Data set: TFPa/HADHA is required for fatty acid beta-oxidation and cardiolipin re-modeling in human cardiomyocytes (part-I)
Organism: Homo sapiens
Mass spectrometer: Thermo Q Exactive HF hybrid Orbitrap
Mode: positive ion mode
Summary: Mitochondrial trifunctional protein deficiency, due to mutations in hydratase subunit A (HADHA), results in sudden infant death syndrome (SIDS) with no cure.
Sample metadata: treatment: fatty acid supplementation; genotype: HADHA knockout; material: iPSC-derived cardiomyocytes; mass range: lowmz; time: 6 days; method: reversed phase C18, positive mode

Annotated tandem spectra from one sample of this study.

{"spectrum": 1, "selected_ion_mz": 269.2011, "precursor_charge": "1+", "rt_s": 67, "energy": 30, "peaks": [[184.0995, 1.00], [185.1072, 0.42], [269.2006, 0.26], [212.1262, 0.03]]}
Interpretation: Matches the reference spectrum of 6PPD. Formula C18H24N2, ion [M+H]+, structure CC(C)CC(C)Nc1ccc(Nc2ccccc2)cc1.
Assigned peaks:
m/z 269.2006 C18H25N2+ precursor
m/z 185.1072 C12H13N2+ loss of C6H12
m/z 184.0995 C12H12N2+•

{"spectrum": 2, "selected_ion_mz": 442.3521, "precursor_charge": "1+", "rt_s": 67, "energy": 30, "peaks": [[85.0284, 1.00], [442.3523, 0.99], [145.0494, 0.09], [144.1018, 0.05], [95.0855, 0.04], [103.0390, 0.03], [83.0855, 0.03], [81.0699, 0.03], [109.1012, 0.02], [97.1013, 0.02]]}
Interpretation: Lipid: CAR 18:1;O (C25H47NO5, [M+H]+).
Assigned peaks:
m/z 442.3523 C25H48NO5+ precursor
m/z 145.0494 C6H9O4+
m/z 144.1018 C7H14NO2+
m/z 85.0284 C4H5O2+

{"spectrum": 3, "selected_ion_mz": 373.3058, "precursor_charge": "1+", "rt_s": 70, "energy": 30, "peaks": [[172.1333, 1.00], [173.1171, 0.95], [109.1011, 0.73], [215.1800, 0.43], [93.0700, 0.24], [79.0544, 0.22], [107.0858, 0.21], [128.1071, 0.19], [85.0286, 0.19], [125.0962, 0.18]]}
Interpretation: Level 4: C20H41N2O4+.
Assigned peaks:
m/z 173.1171 C9H17O3+
m/z 172.1333 C9H18NO2+
m/z 128.1071 C7H14NO+
m/z 125.0962 C8H13O+
m/z 109.1011 C8H13+
m/z 107.0858 C8H11+
m/z 93.0700 C7H9+
m/z 85.0286 C4H5O2+
m/z 79.0544 C6H7+

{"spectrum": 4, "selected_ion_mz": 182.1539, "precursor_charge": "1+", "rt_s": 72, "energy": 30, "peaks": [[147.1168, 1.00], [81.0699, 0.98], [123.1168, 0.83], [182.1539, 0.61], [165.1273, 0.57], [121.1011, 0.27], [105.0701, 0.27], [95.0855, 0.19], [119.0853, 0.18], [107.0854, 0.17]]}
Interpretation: Composition C11H20NO+; not identified further. Confidence 0.99.
Assigned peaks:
m/z 182.1539 C11H20NO+ precursor
m/z 165.1273 C11H17O+ loss of NH3
m/z 147.1168 C11H15+ loss of H2O + NH3
m/z 123.1168 C9H15+ loss of C2H5NO
m/z 121.1011 C9H13+ loss of C2H7NO
m/z 119.0853 C9H11+ loss of C2H9NO
m/z 107.0854 C8H11+ loss of C3H9NO
m/z 105.0701 C8H9+ loss of C3H11NO
m/z 95.0855 C7H11+ loss of C4H9NO
m/z 81.0699 C6H9+

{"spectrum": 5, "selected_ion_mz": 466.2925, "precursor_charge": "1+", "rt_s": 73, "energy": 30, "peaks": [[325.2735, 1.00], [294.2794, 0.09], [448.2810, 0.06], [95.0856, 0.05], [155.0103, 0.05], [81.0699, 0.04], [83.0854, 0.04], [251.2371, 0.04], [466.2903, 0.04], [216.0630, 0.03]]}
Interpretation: LPE 17:1, C22H44NO7P, [M+H]+; lysophosphatidylethanolamine by its class-specific fragments.
Assigned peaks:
m/z 466.2903 C22H45NO7P+ precursor
m/z 448.2810 C22H43NO6P+ loss of H2O
m/z 325.2735 C20H37O3+
m/z 294.2794 C19H36NO+
m/z 155.0103 C3H8O5P+
m/z 95.0856 C7H11+
m/z 81.0699 C6H9+

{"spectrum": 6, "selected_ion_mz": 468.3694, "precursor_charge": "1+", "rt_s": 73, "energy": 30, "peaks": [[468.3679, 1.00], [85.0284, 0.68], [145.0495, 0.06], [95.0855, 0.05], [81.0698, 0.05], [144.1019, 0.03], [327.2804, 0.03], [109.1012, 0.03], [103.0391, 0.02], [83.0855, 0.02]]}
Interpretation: CAR 20:2;O, C27H49NO5, [M+H]+; acylcarnitine by its class-specific fragments. Only the carbons, unsaturation and extra oxygens of the chain are known.
Assigned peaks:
m/z 468.3679 C27H50NO5+ precursor
m/z 145.0495 C6H9O4+
m/z 144.1019 C7H14NO2+
m/z 95.0855 C7H11+
m/z 85.0284 C4H5O2+
m/z 81.0698 C6H9+

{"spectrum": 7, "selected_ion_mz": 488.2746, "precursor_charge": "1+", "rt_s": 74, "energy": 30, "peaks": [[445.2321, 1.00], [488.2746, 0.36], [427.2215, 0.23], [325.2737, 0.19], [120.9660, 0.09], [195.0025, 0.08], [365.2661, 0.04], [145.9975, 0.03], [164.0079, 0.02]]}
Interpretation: Ion C22H44NNaO7P+, likely [M+Na]+ of C22H44NO7P; structure open. Class: Glycerophospholipids. Confidence 0.99.
Assigned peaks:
m/z 488.2746 C22H44NNaO7P+ precursor
m/z 445.2321 C20H39NaO7P+ loss of C2H5N
m/z 427.2215 C20H37NaO6P+ loss of C2H7NO
m/z 325.2737 C20H37O3+
m/z 195.0025 C3H9NaO6P+

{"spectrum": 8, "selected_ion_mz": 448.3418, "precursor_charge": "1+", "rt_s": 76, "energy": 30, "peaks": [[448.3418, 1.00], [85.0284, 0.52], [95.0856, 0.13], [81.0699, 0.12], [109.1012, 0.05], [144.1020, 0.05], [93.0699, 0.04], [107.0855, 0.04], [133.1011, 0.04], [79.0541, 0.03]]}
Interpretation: Level 3: C27H45NO4 | [M+H]+ | CAR 20:4 or isomer.
Assigned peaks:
m/z 448.3418 C27H46NO4+ precursor
m/z 144.1020 C7H14NO2+
m/z 133.1011 C10H13+
m/z 109.1012 C8H13+
m/z 107.0855 C8H11+
m/z 95.0856 C7H11+
m/z 93.0699 C7H9+
m/z 85.0284 C4H5O2+
m/z 81.0699 C6H9+
m/z 79.0541 C6H7+

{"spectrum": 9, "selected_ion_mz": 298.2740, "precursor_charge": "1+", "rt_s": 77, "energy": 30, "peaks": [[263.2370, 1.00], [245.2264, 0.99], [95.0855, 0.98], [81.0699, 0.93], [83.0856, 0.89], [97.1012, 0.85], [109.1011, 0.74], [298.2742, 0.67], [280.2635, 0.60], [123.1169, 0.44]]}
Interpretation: Composition C18H36NO2+; not identified further. Class: Fatty Acyls. Confidence 1.00.
Assigned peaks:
m/z 298.2742 C18H36NO2+ precursor
m/z 280.2635 C18H34NO+ loss of H2O
m/z 263.2370 C18H31O+ loss of H2O + NH3
m/z 245.2264 C18H29+ loss of 2 H2O + NH3
m/z 123.1169 C9H15+
m/z 109.1011 C8H13+
m/z 97.1012 C7H13+
m/z 95.0855 C7H11+
m/z 83.0856 C6H11+
m/z 81.0699 C6H9+

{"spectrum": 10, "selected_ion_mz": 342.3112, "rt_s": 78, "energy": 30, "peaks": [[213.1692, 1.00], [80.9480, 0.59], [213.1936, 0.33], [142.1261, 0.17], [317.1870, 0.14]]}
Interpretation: Unassigned.

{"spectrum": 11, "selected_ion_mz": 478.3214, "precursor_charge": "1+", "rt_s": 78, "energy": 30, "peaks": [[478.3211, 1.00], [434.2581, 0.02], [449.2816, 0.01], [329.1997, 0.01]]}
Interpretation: Composition C33H40N3+; not identified further. Class: Benzene and substituted derivatives. Confidence 0.99.
Assigned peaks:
m/z 478.3211 C33H40N3+ precursor
m/z 449.2816 C31H35N3+•
m/z 434.2581 C30H32N3+ loss of C3H8
Structure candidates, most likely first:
CCN=C1C=CC(=C(c2ccc(N(CC)CC)cc2)c2ccc(N(CC)CC)cc2)c2ccccc21 as [M+H]+, p=18%
cascade blue, CCNc1cc(C(=C2C=CC(=[N+](CC)CC)C=C2)c2ccc(N(CC)CC)cc2)cc2ccccc12 as [M]+, p=10%
something else, p=72%

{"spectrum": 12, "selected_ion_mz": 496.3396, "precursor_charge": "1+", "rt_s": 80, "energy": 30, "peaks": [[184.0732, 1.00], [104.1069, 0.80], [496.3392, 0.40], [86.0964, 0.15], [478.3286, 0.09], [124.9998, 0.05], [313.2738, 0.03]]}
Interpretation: Level 3: LPC 16:0 | C24H50NO7P | [M+H]+.
Assigned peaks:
m/z 496.3392 C24H51NO7P+ precursor
m/z 478.3286 C24H49NO6P+ loss of H2O
m/z 184.0732 C5H15NO4P+
m/z 124.9998 C2H6O4P+
m/z 104.1069 C5H14NO+
m/z 86.0964 C5H12N+

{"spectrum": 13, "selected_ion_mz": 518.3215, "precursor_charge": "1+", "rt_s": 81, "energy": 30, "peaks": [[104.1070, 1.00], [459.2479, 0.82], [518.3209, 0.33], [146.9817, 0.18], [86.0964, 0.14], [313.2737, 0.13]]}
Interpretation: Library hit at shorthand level: LPC 16:0 | C24H50NO7P | [M+Na]+. Belongs to lysophosphatidylcholine.
Assigned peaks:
m/z 518.3209 C24H50NNaO7P+ precursor
m/z 459.2479 C21H41NaO7P+ loss of C3H9N
m/z 313.2737 C19H37O3+
m/z 146.9817 C2H5NaO4P+
m/z 104.1070 C5H14NO+
m/z 86.0964 C5H12N+

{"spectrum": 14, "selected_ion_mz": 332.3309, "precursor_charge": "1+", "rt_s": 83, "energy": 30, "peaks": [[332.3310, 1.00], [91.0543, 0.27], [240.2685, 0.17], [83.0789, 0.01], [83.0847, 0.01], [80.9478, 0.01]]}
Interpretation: [M]+ of C23H42N: Benzyl-dimethyl-tetradecylammonium, CCCCCCCCCCCCCC[N+](C)(C)Cc1ccccc1, or an isomer much like it. Class: Benzene and substituted derivatives. Confidence 0.97.
Assigned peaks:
m/z 332.3310 C23H42N+ precursor
m/z 240.2685 C16H34N+ loss of C7H8
m/z 91.0543 C7H7+
Structure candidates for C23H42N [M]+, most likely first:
Benzyl-dimethyl-tetradecylammonium, CCCCCCCCCCCCCC[N+](C)(C)Cc1ccccc1, p=97%
something else, p=3%

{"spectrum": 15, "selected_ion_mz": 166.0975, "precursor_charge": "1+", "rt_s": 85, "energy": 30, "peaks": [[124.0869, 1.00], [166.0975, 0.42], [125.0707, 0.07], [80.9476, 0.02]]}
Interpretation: Ion C8H12N3O+, likely [M+H]+ of C8H11N3O; structure open. Class: Organonitrogen compounds. Confidence 0.98.
Assigned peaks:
m/z 166.0975 C8H12N3O+ precursor
m/z 125.0707 C6H9N2O+ loss of C2H3N
m/z 124.0869 C6H10N3+ loss of C2H2O

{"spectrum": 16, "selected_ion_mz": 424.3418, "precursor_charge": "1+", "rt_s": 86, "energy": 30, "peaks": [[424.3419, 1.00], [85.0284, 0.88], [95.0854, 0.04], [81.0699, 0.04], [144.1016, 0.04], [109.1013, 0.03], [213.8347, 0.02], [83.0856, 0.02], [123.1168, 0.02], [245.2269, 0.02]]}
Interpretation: Composition C25H46NO4+; not identified further. Class: Fatty Acyls. Confidence 1.00.
Assigned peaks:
m/z 424.3419 C25H46NO4+ precursor
m/z 144.1016 C7H14NO2+
m/z 95.0854 C7H11+
m/z 85.0284 C4H5O2+
m/z 81.0699 C6H9+

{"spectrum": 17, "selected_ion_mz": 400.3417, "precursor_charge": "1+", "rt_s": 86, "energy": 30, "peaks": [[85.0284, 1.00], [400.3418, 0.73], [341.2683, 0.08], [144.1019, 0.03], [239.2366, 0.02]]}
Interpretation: CAR 16:0, C23H45NO4, [M+H]+; acylcarnitine by its class-specific fragments. Branching and the place of the chain on the backbone are not determined.
Assigned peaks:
m/z 400.3418 C23H46NO4+ precursor
m/z 341.2683 C20H37O4+ loss of C3H9N
m/z 85.0284 C4H5O2+

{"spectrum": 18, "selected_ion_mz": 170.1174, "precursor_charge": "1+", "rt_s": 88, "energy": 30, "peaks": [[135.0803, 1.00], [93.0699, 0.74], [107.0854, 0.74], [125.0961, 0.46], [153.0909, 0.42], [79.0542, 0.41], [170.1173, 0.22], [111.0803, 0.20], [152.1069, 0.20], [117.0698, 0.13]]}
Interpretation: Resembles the [M+H]+ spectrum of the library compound (NCC1(CC(=O)O)CC2CCCC21, m/z 184.1332); the precursor differs by -CH2. Ion C9H16NO2+, neutral C9H15NO2. Treat the relationship as a lead only.
Assigned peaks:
m/z 170.1173 C9H16NO2+ precursor
m/z 153.0909 C9H13O2+ loss of NH3
m/z 152.1069 C9H14NO+ loss of H2O
m/z 135.0803 C9H11O+ loss of H2O + NH3
m/z 125.0961 C8H13O+ loss of CH3NO
m/z 117.0698 C9H9+ loss of 2 H2O + NH3
m/z 111.0803 C7H11O+ loss of C2H5NO
m/z 107.0854 C8H11+ loss of CH5NO2
m/z 93.0699 C7H9+ loss of C2H7NO2
m/z 79.0542 C6H7+ loss of C3H9NO2

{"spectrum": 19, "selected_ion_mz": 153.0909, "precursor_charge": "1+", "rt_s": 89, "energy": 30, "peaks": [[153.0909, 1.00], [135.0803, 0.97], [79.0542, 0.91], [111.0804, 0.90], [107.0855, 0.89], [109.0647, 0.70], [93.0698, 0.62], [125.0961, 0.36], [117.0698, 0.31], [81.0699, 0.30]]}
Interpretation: Composition C9H13O2+; not identified further. Confidence 1.00. Possibly an in-source product of 18.
Assigned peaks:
m/z 153.0909 C9H13O2+ precursor
m/z 135.0803 C9H11O+ loss of H2O
m/z 125.0961 C8H13O+ loss of CO
m/z 117.0698 C9H9+ loss of 2 H2O
m/z 111.0804 C7H11O+ loss of C2H2O
m/z 109.0647 C7H9O+ loss of C2H4O
m/z 107.0855 C8H11+ loss of CH2O2
m/z 93.0698 C7H9+ loss of C2H4O2
m/z 81.0699 C6H9+ loss of C3H4O2
m/z 79.0542 C6H7+ loss of C3H6O2

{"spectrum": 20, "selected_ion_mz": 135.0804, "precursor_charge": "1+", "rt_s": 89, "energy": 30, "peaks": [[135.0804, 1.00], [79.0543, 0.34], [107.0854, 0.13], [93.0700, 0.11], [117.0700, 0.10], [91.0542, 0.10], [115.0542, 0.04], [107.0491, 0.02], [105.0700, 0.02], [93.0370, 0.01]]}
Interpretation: Composition C9H11O+; not identified further. Confidence 1.00. Possibly an in-source product of 18.
Assigned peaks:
m/z 135.0804 C9H11O+ precursor
m/z 117.0700 C9H9+ loss of H2O
m/z 107.0854 C8H11+ loss of CO
m/z 107.0491 C7H7O+ loss of C2H4
m/z 105.0700 C8H9+ loss of CH2O
m/z 93.0700 C7H9+ loss of C2H2O
m/z 91.0542 C7H7+ loss of C2H4O
m/z 79.0543 C6H7+ loss of C3H4O
